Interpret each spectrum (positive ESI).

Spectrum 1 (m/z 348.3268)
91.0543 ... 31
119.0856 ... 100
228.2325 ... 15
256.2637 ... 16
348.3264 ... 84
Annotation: Ion formula C23H42NO+; adduct and structure open. Confidence 0.99. tR 4.8 min.
Assigned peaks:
91.0543 = C7H7+
119.0856 = C9H11+
228.2325 = C14H30NO+
256.2637 = C16H34NO+
348.3264 = precursor

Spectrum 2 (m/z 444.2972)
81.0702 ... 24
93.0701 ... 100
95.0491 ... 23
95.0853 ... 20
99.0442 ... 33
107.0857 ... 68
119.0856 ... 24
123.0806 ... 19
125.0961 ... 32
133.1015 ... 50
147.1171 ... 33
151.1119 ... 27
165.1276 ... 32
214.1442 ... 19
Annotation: C23H42NO7+; most likely C23H38O7 as [M+NH4]+. No structure assigned. Confidence 0.92. tR 4.8 min.
Assigned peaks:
81.0702 = C6H9+
93.0701 = C7H9+
95.0491 = C6H7O+
95.0853 = C7H11+
99.0442 = C5H7O2+
107.0857 = C8H11+
119.0856 = C9H11+
123.0806 = C8H11O+
125.0961 = C8H13O+
133.1015 = C10H13+
147.1171 = C11H15+
151.1119 = C10H15O+
165.1276 = C11H17O+
214.1442 = C11H20NO3+

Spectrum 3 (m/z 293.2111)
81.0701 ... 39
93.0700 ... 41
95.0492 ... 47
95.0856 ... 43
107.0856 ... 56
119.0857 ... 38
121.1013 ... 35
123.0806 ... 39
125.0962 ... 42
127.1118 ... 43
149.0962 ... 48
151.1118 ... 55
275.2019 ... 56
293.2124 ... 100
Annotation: Ion formula C18H29O3+; adduct and structure open. Confidence 1.00. tR 4.8 min.
Assigned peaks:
81.0701 = C6H9+
93.0700 = C7H9+
95.0492 = C6H7O+
95.0856 = C7H11+
107.0856 = C8H11+
119.0857 = C9H11+
121.1013 = C9H13+
123.0806 = C8H11O+
125.0962 = C8H13O+
127.1118 = C8H15O+
149.0962 = C10H13O+
151.1118 = C10H15O+
275.2019 = C18H27O2+
293.2124 = precursor

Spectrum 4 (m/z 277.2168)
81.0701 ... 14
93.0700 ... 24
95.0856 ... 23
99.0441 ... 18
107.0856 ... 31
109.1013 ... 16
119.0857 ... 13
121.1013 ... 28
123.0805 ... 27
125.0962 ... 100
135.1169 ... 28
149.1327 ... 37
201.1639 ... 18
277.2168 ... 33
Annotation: Ion formula C18H29O2+; adduct and structure open. Confidence 1.00. tR 4.8 min.
Assigned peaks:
81.0701 = C6H9+
93.0700 = C7H9+
95.0856 = C7H11+
99.0441 = C5H7O2+
107.0856 = C8H11+
109.1013 = C8H13+
119.0857 = C9H11+
121.1013 = C9H13+
123.0805 = C8H11O+
125.0962 = C8H13O+
135.1169 = C10H15+
149.1327 = C11H17+
201.1639 = C15H21+
277.2168 = precursor

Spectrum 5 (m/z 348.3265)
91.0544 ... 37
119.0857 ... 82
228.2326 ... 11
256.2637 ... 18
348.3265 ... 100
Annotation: Ion formula C23H42NO+; adduct and structure open. Confidence 0.99. tR 4.8 min.
Assigned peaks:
91.0544 = C7H7+
119.0857 = C9H11+
228.2326 = C14H30NO+
256.2637 = C16H34NO+
348.3265 = precursor

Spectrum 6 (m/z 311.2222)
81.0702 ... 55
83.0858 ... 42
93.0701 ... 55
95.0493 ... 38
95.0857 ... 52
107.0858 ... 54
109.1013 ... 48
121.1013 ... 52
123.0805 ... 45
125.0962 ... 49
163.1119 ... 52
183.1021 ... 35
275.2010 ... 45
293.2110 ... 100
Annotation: Ion formula C18H31O4+; adduct and structure open. Confidence 0.93. tR 4.9 min.
Assigned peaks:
81.0702 = C6H9+
83.0858 = C6H11+
93.0701 = C7H9+
95.0493 = C6H7O+
95.0857 = C7H11+
107.0858 = C8H11+
109.1013 = C8H13+
121.1013 = C9H13+
123.0805 = C8H11O+
125.0962 = C8H13O+
163.1119 = C11H15O+
183.1021 = C10H15O3+
275.2010 = C18H27O2+
293.2110 = C18H29O3+

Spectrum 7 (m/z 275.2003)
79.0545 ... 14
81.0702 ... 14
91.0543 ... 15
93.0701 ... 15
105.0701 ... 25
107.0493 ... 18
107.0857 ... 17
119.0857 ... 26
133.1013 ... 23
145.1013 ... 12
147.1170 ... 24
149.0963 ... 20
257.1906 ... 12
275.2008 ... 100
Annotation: Ion formula C18H27O2+; adduct and structure open. Confidence 1.00. tR 4.9 min.
Assigned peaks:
79.0545 = C6H7+
81.0702 = C6H9+
91.0543 = C7H7+
93.0701 = C7H9+
105.0701 = C8H9+
107.0493 = C7H7O+
107.0857 = C8H11+
119.0857 = C9H11+
133.1013 = C10H13+
145.1013 = C11H13+
147.1170 = C11H15+
149.0963 = C10H13O+
257.1906 = C18H25O+
275.2008 = precursor

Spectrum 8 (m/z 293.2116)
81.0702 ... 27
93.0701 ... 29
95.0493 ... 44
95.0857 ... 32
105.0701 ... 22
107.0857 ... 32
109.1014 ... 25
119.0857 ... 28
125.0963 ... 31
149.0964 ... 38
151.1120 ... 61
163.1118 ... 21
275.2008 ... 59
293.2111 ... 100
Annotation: Ion formula C18H29O3+; adduct and structure open. Confidence 1.00. tR 4.9 min.
Assigned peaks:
81.0702 = C6H9+
93.0701 = C7H9+
95.0493 = C6H7O+
95.0857 = C7H11+
105.0701 = C8H9+
107.0857 = C8H11+
109.1014 = C8H13+
119.0857 = C9H11+
125.0963 = C8H13O+
149.0964 = C10H13O+
151.1120 = C10H15O+
163.1118 = C11H15O+
275.2008 = C18H27O2+
293.2111 = precursor

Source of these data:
Study organism: Homo sapiens
Mass spectrometer: Q Exactive
Extract: ethanol
Material: surface swab
Setting: house
Title: Homechem LCMS data
